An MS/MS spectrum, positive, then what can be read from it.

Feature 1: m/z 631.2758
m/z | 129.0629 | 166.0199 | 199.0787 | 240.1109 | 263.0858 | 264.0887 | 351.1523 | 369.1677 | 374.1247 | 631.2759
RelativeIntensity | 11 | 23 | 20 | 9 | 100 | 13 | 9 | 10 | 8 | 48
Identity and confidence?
C33H34F3N8O2+ fits the precursor and fragments; [M+H]+ of C33H33F3N8O2. Structure not assigned. Eluted at 28 s.

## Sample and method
Sample origin: Bacteroides thetaiotaomicron
Acquired on: impact HD
Study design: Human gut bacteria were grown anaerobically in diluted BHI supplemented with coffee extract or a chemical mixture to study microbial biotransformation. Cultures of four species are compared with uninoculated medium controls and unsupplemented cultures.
Sample metadata: setting: anaerobic; treatment: chemical mixture; strain: VPI-5482; extract: 50% methanol-water; time: 48 h; medium: diluted BHI
Study: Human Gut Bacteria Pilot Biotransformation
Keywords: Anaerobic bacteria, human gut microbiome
